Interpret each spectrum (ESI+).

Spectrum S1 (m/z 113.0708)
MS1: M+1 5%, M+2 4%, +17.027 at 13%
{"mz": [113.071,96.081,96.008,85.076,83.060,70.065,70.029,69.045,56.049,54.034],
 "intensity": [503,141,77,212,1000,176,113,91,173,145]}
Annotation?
Ion C5H9N2O+, likely [M+H]+ of C5H8N2O; structure open. (p = 0.75). RT = 6.3 min CE 35.
Peak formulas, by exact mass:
  m/z 113.071 C5H9N2O+ precursor
  m/z 85.076 C4H9N2+ loss of CO
  m/z 83.060 C4H7N2+ loss of CH2O
  m/z 70.065 C4H8N+ loss of HNCO
  m/z 70.029 C3H4NO+ loss of C2H5N
  m/z 69.045 C3H5N2+ loss of C2H4O
  m/z 56.049 C3H6N+ loss of C2H3NO
  m/z 54.034 C3H4N+ loss of C2H5NO
Possible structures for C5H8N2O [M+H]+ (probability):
  C1CNC(C2CO2)=N1 (in silico), p=5%
  3-methyl-2H-imidazole-1-carbaldehyde, CN1C=CN(C=O)C1, p=4%
  2-methyl-1,3-dihydroimidazole-2-carbaldehyde, CC1(C=O)NC=CN1, p=4%
  3-methyl-1,2-dihydroimidazole-2-carbaldehyde, CN1C=CNC1C=O, p=4%
  not listed, p=83%

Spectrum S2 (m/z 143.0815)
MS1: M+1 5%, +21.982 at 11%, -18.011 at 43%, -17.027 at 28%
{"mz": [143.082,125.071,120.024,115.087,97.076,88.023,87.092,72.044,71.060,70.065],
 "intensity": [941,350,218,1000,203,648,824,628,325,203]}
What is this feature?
The ion is C6H11N2O2+. (p = 0.98). RT = 6.3 min CE 35.
Peak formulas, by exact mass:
  m/z 143.082 C6H11N2O2+ precursor
  m/z 125.071 C6H9N2O+ loss of H2O
  m/z 115.087 C5H11N2O+ loss of CO
  m/z 97.076 C5H9N2+ loss of CH2O2
  m/z 87.092 C4H11N2+ loss of C2O2
  m/z 72.044 C3H6NO+ loss of C3H5NO
  m/z 71.060 C3H7N2+ loss of C3H4O2
  m/z 70.065 C4H8N+ loss of C2H3NO2

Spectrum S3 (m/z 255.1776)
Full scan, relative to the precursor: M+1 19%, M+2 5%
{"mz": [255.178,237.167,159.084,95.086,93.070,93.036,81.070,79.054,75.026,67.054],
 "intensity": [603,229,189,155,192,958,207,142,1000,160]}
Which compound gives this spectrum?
Precursor ion composition C15H27OS+; no structure assigned. RT = 6.4 min CE 35.
Peak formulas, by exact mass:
  m/z 255.178 C15H27OS+ precursor
  m/z 237.167 C15H25S+ loss of H2O
  m/z 159.084 C8H15OS+ loss of C7H12
  m/z 95.086 C7H11+
  m/z 93.070 C7H9+
  m/z 93.036 C3H9OS+
  m/z 81.070 C6H9+
  m/z 79.054 C6H7+
  m/z 75.026 C3H7S+
  m/z 67.054 C5H7+

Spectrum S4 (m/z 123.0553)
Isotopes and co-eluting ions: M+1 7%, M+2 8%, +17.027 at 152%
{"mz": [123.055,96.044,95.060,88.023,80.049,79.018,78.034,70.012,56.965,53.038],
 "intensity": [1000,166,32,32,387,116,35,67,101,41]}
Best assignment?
Level 3: C6H6N2O | [M+H]+ | Nicotinamide or isomer | NC(=O)c1cccnc1 Alternative with the same formula: Isonicotinamide (NC(=O)c1ccncc1). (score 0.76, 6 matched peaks). RT = 6.3 min CE 35.
Peak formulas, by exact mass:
  m/z 123.055 C6H7N2O+ precursor
  m/z 96.044 C5H6NO+ loss of HCN
  m/z 80.049 C5H6N+ loss of HNCO
  m/z 78.034 C5H4N+ loss of CH3NO
  m/z 53.038 C4H5+ loss of C2H2N2O

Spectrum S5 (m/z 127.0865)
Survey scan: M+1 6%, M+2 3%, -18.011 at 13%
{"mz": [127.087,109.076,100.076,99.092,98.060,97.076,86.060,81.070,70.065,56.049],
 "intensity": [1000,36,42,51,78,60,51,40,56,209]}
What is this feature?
The ion is C6H11N2O+. (p = 1.00). RT = 6.4 min CE 35.
Peak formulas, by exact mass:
  m/z 127.087 C6H11N2O+ precursor
  m/z 109.076 C6H9N2+ loss of H2O
  m/z 100.076 C5H10NO+ loss of HCN
  m/z 99.092 C5H11N2+ loss of CO
  m/z 98.060 C5H8NO+ loss of CH3N
  m/z 97.076 C5H9N2+ loss of CH2O
  m/z 86.060 C4H8NO+ loss of C2H3N
  m/z 70.065 C4H8N+ loss of C2H3NO
  m/z 56.049 C3H6N+ loss of C3H5NO

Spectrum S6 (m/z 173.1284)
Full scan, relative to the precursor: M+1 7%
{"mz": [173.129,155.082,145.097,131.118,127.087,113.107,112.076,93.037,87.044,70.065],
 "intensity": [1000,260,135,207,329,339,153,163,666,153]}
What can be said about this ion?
Ion C8H17N2O2+, likely [M+H]+ of C8H16N2O2; structure open. (p = 0.84). RT = 6.3 min CE 35.
Peak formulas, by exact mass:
  m/z 173.129 C8H17N2O2+ precursor
  m/z 145.097 C6H13N2O2+ loss of C2H4
  m/z 131.118 C6H15N2O+ loss of C2H2O
  m/z 127.087 C6H11N2O+ loss of C2H6O
  m/z 113.107 C6H13N2+ loss of C2H4O2
  m/z 112.076 C6H10NO+ loss of C2H7NO
  m/z 87.044 C4H7O2+ loss of C4H10N2
  m/z 70.065 C4H8N+
Possible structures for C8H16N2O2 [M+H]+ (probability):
  2-piperazin-1-ylethyl acetate, CC(=O)OCCN1CCNCC1, p=22%
  1-[4-(2-hydroxyethyl)piperazin-1-yl]ethanone, CC(=O)N1CCN(CCO)CC1, p=6%
  not listed, p=72%

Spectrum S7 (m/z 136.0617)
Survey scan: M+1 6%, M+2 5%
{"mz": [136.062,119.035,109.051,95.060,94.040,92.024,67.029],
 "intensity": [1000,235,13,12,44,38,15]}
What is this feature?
C5H5N5, seen as [M+H]+. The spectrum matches Adenine, Nc1ncnc2[nH]cnc12 (MSI level 2). Isomers are not excluded. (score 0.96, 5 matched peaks). RT = 6.3 min CE 35.
Peak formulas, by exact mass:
  m/z 136.062 C5H6N5+ precursor
  m/z 119.035 C5H3N4+ loss of NH3
  m/z 109.051 C4H5N4+ loss of HCN
  m/z 94.040 C4H4N3+ loss of CH2N2
  m/z 92.024 C4H2N3+ loss of CH4N2
  m/z 67.029 C3H3N2+ loss of C2H3N3

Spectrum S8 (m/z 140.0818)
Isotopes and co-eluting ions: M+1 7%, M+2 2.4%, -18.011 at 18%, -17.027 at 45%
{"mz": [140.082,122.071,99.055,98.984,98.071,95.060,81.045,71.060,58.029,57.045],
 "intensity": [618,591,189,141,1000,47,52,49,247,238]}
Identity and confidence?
Ion C6H10N3O+, likely [M+H]+ of C6H9N3O; structure open. Class: Organonitrogen compounds. (p = 0.98). RT = 6.4 min CE 35.
Peak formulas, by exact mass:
  m/z 140.082 C6H10N3O+ precursor
  m/z 122.071 C6H8N3+ loss of H2O
  m/z 99.055 C4H7N2O+ loss of C2H3N
  m/z 98.071 C4H8N3+ loss of C2H2O
  m/z 95.060 C5H7N2+ loss of CH3NO
  m/z 81.045 C4H5N2+ loss of C2H5NO
  m/z 71.060 C3H7N2+ loss of C3H3NO
  m/z 58.029 C2H4NO+ loss of C4H6N2
  m/z 57.045 C2H5N2+ loss of C4H5NO
Possible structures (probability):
  N-(3-methyl-1H-imidazol-3-ium-5-yl)acetamide, CC(=O)Nc1c[n+](C)c[nH]1 as [M+H]+, p=6%
  N-(1-methylpyrazol-4-yl)acetamide, CC(=O)Nc1cnn(C)c1 as [M+H]+, p=6%
  not listed, p=88%

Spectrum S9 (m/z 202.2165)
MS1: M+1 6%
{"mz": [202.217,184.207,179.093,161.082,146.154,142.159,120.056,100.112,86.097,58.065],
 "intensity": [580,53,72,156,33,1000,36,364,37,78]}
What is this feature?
Ion C12H28NO+, likely [M+H]+ of C12H27NO; structure open. (p = 0.96). RT = 6.4 min CE 35.
Peak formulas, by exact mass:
  m/z 202.217 C12H28NO+ precursor
  m/z 184.207 C12H26N+ loss of H2O
  m/z 142.159 C9H20N+ loss of C3H8O
  m/z 100.112 C6H14N+
  m/z 58.065 C3H8N+
Possible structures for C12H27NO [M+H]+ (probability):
  4-(dibutylamino)butan-2-ol, CCCCN(CCCC)CCC(C)O (in silico), p=17%
  not listed, p=83%

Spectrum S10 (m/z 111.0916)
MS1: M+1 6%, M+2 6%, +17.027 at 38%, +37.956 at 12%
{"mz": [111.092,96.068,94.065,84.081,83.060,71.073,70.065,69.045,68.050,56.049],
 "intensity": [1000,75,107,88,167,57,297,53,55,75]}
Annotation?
The ion is C6H11N2+. (p = 1.00). RT = 6.4 min CE 35.
Peak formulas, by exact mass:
  m/z 111.092 C6H11N2+ precursor
  m/z 94.065 C6H8N+ loss of NH3
  m/z 84.081 C5H10N+ loss of HCN
  m/z 83.060 C4H7N2+ loss of C2H4
  m/z 70.065 C4H8N+ loss of C2H3N
  m/z 69.045 C3H5N2+ loss of C3H6
  m/z 68.050 C4H6N+ loss of C2H5N
  m/z 56.049 C3H6N+ loss of C3H5N

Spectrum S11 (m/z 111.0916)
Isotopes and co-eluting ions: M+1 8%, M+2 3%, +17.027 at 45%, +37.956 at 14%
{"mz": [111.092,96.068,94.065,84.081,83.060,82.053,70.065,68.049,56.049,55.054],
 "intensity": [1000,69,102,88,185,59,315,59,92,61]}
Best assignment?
The ion is C6H11N2+. (p = 1.00). RT = 6.4 min CE 35.
Peak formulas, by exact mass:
  m/z 111.092 C6H11N2+ precursor
  m/z 94.065 C6H8N+ loss of NH3
  m/z 84.081 C5H10N+ loss of HCN
  m/z 83.060 C4H7N2+ loss of C2H4
  m/z 70.065 C4H8N+ loss of C2H3N
  m/z 68.049 C4H6N+ loss of C2H5N
  m/z 56.049 C3H6N+ loss of C3H5N
  m/z 55.054 C4H7+ loss of C2H4N2

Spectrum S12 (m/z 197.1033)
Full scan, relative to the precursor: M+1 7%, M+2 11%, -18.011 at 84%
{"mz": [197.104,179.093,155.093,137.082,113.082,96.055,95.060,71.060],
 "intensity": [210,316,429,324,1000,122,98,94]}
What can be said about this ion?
Ion C8H13N4O2+, likely [M+H]+ of C8H12N4O2; structure open. (p = 0.97). RT = 6.3 min CE 35.
Peak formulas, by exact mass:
  m/z 197.104 C8H13N4O2+ precursor
  m/z 179.093 C8H11N4O+ loss of H2O
  m/z 155.093 C6H11N4O+ loss of C2H2O
  m/z 137.082 C6H9N4+ loss of C2H4O2
  m/z 113.082 C4H9N4+ loss of C4H4O2
  m/z 96.055 C4H6N3+
  m/z 95.060 C5H7N2+
  m/z 71.060 C3H7N2+

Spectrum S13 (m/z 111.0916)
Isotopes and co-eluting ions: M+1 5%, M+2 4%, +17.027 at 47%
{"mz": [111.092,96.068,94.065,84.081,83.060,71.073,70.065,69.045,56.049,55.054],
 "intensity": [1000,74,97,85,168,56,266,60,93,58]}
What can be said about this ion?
The ion is C6H11N2+. (p = 1.00). RT = 6.3 min CE 35.
Peak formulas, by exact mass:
  m/z 111.092 C6H11N2+ precursor
  m/z 94.065 C6H8N+ loss of NH3
  m/z 84.081 C5H10N+ loss of HCN
  m/z 83.060 C4H7N2+ loss of C2H4
  m/z 70.065 C4H8N+ loss of C2H3N
  m/z 69.045 C3H5N2+ loss of C3H6
  m/z 56.049 C3H6N+ loss of C3H5N
  m/z 55.054 C4H7+ loss of C2H4N2

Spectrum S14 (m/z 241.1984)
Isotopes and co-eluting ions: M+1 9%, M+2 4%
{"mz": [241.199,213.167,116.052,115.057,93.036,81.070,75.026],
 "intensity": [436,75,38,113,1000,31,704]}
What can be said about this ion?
No confident match or formula. RT = 6.3 min CE 35.

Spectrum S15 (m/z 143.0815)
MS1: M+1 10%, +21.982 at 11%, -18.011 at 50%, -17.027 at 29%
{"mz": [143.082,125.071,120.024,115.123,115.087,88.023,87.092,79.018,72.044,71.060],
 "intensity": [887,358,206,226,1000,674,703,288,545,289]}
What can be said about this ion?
The ion is C6H11N2O2+. (p = 0.98). RT = 6.4 min CE 35.
Peak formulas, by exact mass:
  m/z 143.082 C6H11N2O2+ precursor
  m/z 125.071 C6H9N2O+ loss of H2O
  m/z 115.087 C5H11N2O+ loss of CO
  m/z 87.092 C4H11N2+ loss of C2O2
  m/z 79.018 C5H3O+ loss of CH8N2O
  m/z 72.044 C3H6NO+ loss of C3H5NO
  m/z 71.060 C3H7N2+ loss of C3H4O2

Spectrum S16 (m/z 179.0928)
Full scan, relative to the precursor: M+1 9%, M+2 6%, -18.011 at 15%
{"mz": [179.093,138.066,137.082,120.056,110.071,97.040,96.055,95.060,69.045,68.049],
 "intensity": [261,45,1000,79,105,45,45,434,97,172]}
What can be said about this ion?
The ion is C8H11N4O+. (p = 1.00). RT = 6.4 min CE 35.
Peak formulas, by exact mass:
  m/z 179.093 C8H11N4O+ precursor
  m/z 138.066 C6H8N3O+ loss of C2H3N
  m/z 137.082 C6H9N4+ loss of C2H2O
  m/z 120.056 C6H6N3+ loss of C2H5NO
  m/z 110.071 C5H8N3+ loss of C3H3NO
  m/z 97.040 C4H5N2O+ loss of C4H6N2
  m/z 96.055 C4H6N3+ loss of C4H5NO
  m/z 95.060 C5H7N2+ loss of C3H4N2O
  m/z 69.045 C3H5N2+
  m/z 68.049 C4H6N+

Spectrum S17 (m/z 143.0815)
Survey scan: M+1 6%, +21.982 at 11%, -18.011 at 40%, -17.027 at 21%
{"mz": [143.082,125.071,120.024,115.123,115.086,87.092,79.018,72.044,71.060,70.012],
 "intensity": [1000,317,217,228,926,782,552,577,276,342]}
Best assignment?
The ion is C6H11N2O2+. (p = 0.98). RT = 6.3 min CE 35.
Peak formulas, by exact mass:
  m/z 143.082 C6H11N2O2+ precursor
  m/z 125.071 C6H9N2O+ loss of H2O
  m/z 115.086 C5H11N2O+ loss of CO
  m/z 87.092 C4H11N2+ loss of C2O2
  m/z 79.018 C5H3O+ loss of CH8N2O
  m/z 72.044 C3H6NO+ loss of C3H5NO
  m/z 71.060 C3H7N2+ loss of C3H4O2

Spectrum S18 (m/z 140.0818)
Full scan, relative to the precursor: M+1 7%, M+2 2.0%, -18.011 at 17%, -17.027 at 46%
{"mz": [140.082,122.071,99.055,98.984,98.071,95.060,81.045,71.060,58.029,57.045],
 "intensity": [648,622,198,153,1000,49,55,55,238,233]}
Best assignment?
Ion C6H10N3O+, likely [M+H]+ of C6H9N3O; structure open. Class: Organonitrogen compounds. (p = 0.98). RT = 6.4 min CE 35.
Peak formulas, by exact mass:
  m/z 140.082 C6H10N3O+ precursor
  m/z 122.071 C6H8N3+ loss of H2O
  m/z 99.055 C4H7N2O+ loss of C2H3N
  m/z 98.071 C4H8N3+ loss of C2H2O
  m/z 95.060 C5H7N2+ loss of CH3NO
  m/z 81.045 C4H5N2+ loss of C2H5NO
  m/z 71.060 C3H7N2+ loss of C3H3NO
  m/z 58.029 C2H4NO+ loss of C4H6N2
  m/z 57.045 C2H5N2+ loss of C4H5NO
Possible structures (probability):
  N-(3-methyl-1H-imidazol-3-ium-5-yl)acetamide, CC(=O)Nc1c[n+](C)c[nH]1 as [M+H]+, p=6%
  N-(1-methylpyrazol-4-yl)acetamide, CC(=O)Nc1cnn(C)c1 as [M+H]+, p=6%
  not listed, p=88%

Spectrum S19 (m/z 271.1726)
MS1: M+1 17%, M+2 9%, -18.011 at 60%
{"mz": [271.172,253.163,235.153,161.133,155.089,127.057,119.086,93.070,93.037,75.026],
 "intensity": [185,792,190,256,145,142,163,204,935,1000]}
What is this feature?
Formula only (level 4): ion C15H27O2S+; adduct uncertain. RT = 6.3 min CE 35.
Peak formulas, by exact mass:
  m/z 271.172 C15H27O2S+ precursor
  m/z 253.163 C15H25OS+ loss of H2O
  m/z 161.133 C12H17+
  m/z 155.089 C9H15S+
  m/z 127.057 C7H11S+
  m/z 119.086 C9H11+
  m/z 93.070 C7H9+
  m/z 93.037 C3H9OS+
  m/z 75.026 C3H7S+

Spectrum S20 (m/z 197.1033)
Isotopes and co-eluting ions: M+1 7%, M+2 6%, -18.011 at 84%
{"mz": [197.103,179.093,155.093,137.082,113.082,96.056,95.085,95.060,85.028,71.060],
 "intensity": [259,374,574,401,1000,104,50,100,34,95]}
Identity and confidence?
Ion C8H13N4O2+, likely [M+H]+ of C8H12N4O2; structure open. (p = 0.98). RT = 6.3 min CE 35.
Peak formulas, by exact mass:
  m/z 197.103 C8H13N4O2+ precursor
  m/z 179.093 C8H11N4O+ loss of H2O
  m/z 155.093 C6H11N4O+ loss of C2H2O
  m/z 137.082 C6H9N4+ loss of C2H4O2
  m/z 113.082 C4H9N4+ loss of C4H4O2
  m/z 96.056 C4H6N3+
  m/z 95.060 C5H7N2+
  m/z 71.060 C3H7N2+

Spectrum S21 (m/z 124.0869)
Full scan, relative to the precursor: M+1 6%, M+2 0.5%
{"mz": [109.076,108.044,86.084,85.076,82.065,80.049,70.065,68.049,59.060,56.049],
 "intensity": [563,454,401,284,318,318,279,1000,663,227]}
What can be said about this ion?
The ion is C6H10N3+. (p = 0.93). RT = 6.3 min CE 35.
Peak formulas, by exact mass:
  m/z 85.076 C4H9N2+ loss of C2HN
  m/z 82.065 C5H8N+ loss of CH2N2
  m/z 80.049 C5H6N+ loss of CH4N2
  m/z 70.065 C4H8N+ loss of C2H2N2
  m/z 68.049 C4H6N+ loss of C2H4N2
  m/z 59.060 C2H7N2+ loss of C4H3N
  m/z 56.049 C3H6N+ loss of C3H4N2

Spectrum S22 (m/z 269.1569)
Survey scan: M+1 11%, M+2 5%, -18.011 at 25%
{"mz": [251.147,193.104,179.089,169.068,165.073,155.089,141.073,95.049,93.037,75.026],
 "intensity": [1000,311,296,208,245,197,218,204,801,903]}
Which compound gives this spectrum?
The ion is best explained as C15H25O2S+. RT = 6.3 min CE 35.
Peak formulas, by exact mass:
  m/z 251.147 C15H23OS+ loss of H2O
  m/z 193.104 C12H17S+ loss of C3H8O2
  m/z 179.089 C11H15S+ loss of C4H10O2
  m/z 169.068 C9H13OS+
  m/z 165.073 C10H13S+
  m/z 155.089 C9H15S+
  m/z 141.073 C8H13S+
  m/z 95.049 C6H7O+
  m/z 93.037 C3H9OS+
  m/z 75.026 C3H7S+

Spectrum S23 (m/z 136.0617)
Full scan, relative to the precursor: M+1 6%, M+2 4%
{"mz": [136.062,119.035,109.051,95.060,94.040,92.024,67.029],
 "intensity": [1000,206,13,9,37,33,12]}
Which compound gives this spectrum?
[M+H]+ of Adenine (C5H5N5); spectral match. Nc1ncnc2[nH]cnc12. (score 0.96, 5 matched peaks). RT = 6.4 min CE 35.
Peak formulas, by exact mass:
  m/z 136.062 C5H6N5+ precursor
  m/z 119.035 C5H3N4+ loss of NH3
  m/z 109.051 C4H5N4+ loss of HCN
  m/z 94.040 C4H4N3+ loss of CH2N2
  m/z 92.024 C4H2N3+ loss of CH4N2
  m/z 67.029 C3H3N2+ loss of C2H3N3

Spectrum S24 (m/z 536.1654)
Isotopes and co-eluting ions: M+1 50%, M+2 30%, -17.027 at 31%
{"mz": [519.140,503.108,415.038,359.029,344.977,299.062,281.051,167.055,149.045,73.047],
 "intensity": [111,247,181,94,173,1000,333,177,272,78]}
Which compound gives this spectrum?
No confident match or formula. RT = 6.3 min CE 35.

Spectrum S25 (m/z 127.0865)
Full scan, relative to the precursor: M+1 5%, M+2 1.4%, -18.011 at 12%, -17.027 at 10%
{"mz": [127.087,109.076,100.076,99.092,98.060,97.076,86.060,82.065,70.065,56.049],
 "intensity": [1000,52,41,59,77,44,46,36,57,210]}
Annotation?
The ion is C6H11N2O+. (p = 1.00). RT = 6.3 min CE 35.
Peak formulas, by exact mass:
  m/z 127.087 C6H11N2O+ precursor
  m/z 109.076 C6H9N2+ loss of H2O
  m/z 100.076 C5H10NO+ loss of HCN
  m/z 99.092 C5H11N2+ loss of CO
  m/z 98.060 C5H8NO+ loss of CH3N
  m/z 97.076 C5H9N2+ loss of CH2O
  m/z 86.060 C4H8NO+ loss of C2H3N
  m/z 82.065 C5H8N+ loss of CH3NO
  m/z 70.065 C4H8N+ loss of C2H3NO
  m/z 56.049 C3H6N+ loss of C3H5NO

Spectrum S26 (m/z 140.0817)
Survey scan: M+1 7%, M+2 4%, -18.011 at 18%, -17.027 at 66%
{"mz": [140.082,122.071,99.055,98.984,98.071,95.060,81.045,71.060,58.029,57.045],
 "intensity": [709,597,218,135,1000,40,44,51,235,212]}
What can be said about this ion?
Ion C6H10N3O+, likely [M+H]+ of C6H9N3O; structure open. Class: Organonitrogen compounds. (p = 0.98). RT = 6.3 min CE 35.
Peak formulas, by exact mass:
  m/z 140.082 C6H10N3O+ precursor
  m/z 122.071 C6H8N3+ loss of H2O
  m/z 99.055 C4H7N2O+ loss of C2H3N
  m/z 98.071 C4H8N3+ loss of C2H2O
  m/z 95.060 C5H7N2+ loss of CH3NO
  m/z 81.045 C4H5N2+ loss of C2H5NO
  m/z 71.060 C3H7N2+ loss of C3H3NO
  m/z 58.029 C2H4NO+ loss of C4H6N2
  m/z 57.045 C2H5N2+ loss of C4H5NO
Possible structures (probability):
  N-(3-methyl-1H-imidazol-3-ium-5-yl)acetamide, CC(=O)Nc1c[n+](C)c[nH]1 as [M+H]+, p=6%
  N-(1-methylpyrazol-4-yl)acetamide, CC(=O)Nc1cnn(C)c1 as [M+H]+, p=6%
  not listed, p=88%

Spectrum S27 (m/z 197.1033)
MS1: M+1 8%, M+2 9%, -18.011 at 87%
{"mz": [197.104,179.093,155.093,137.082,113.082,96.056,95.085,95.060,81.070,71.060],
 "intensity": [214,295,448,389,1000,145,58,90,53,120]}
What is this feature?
Ion C8H13N4O2+, likely [M+H]+ of C8H12N4O2; structure open. (p = 0.96). RT = 6.4 min CE 35.
Peak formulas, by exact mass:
  m/z 197.104 C8H13N4O2+ precursor
  m/z 179.093 C8H11N4O+ loss of H2O
  m/z 155.093 C6H11N4O+ loss of C2H2O
  m/z 137.082 C6H9N4+ loss of C2H4O2
  m/z 113.082 C4H9N4+ loss of C4H4O2
  m/z 96.056 C4H6N3+
  m/z 95.060 C5H7N2+
  m/z 81.070 C6H9+
  m/z 71.060 C3H7N2+

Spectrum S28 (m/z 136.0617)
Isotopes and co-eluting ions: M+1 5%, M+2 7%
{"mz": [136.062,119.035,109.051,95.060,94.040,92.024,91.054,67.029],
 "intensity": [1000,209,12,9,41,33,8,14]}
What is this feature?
Level 2: Adenine | C5H5N5 | [M+H]+ | Nc1ncnc2[nH]cnc12. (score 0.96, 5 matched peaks). RT = 6.4 min CE 35.
Peak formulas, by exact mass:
  m/z 136.062 C5H6N5+ precursor
  m/z 119.035 C5H3N4+ loss of NH3
  m/z 109.051 C4H5N4+ loss of HCN
  m/z 94.040 C4H4N3+ loss of CH2N2
  m/z 92.024 C4H2N3+ loss of CH4N2
  m/z 67.029 C3H3N2+ loss of C2H3N3

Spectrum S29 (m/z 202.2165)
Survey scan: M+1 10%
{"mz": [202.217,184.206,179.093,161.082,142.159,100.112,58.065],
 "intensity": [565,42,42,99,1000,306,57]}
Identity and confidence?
Ion C12H28NO+, likely [M+H]+ of C12H27NO; structure open. (p = 0.97). RT = 6.3 min CE 35.
Peak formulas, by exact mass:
  m/z 202.217 C12H28NO+ precursor
  m/z 184.206 C12H26N+ loss of H2O
  m/z 142.159 C9H20N+ loss of C3H8O
  m/z 100.112 C6H14N+
  m/z 58.065 C3H8N+
Possible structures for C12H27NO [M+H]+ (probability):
  4-(dibutylamino)butan-2-ol, CCCCN(CCCC)CCC(C)O (in silico), p=17%
  not listed, p=83%

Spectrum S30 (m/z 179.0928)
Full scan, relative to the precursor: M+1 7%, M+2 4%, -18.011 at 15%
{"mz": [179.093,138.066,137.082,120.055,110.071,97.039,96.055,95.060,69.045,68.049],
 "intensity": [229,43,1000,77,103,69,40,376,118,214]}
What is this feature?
The ion is C8H11N4O+. (p = 1.00). RT = 6.3 min CE 35.
Peak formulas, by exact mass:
  m/z 179.093 C8H11N4O+ precursor
  m/z 138.066 C6H8N3O+ loss of C2H3N
  m/z 137.082 C6H9N4+ loss of C2H2O
  m/z 120.055 C6H6N3+ loss of C2H5NO
  m/z 110.071 C5H8N3+ loss of C3H3NO
  m/z 97.039 C4H5N2O+ loss of C4H6N2
  m/z 96.055 C4H6N3+ loss of C4H5NO
  m/z 95.060 C5H7N2+ loss of C3H4N2O
  m/z 69.045 C3H5N2+
  m/z 68.049 C4H6N+

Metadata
Organism or sample type: Homo sapiens
Instrument: Thermo Orbitrap Fusion Lumos Tribrid
Method: reversed-phase positive mode
Clinical group: leukemia
Material: pre-infusion CD19 CAR-T cells
This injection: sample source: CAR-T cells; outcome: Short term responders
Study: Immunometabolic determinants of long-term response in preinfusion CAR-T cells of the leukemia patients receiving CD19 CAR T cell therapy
